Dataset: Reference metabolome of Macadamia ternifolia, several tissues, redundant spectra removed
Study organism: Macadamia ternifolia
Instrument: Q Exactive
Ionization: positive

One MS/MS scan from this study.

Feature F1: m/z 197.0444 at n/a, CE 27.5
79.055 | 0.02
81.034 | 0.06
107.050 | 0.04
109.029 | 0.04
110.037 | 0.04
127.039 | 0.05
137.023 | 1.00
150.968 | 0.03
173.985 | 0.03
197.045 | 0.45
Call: Likely formula C9H8O5 ([M+H]+, ion C9H9O5+).
Peak assignments: 197.045 C9H9O5+ (precursor); 137.023 C7H5O3+ (loss of C2H4O2); 127.039 C6H7O3+ (loss of C3H2O2); 81.034 C5H5O+ (loss of C4H4O4)
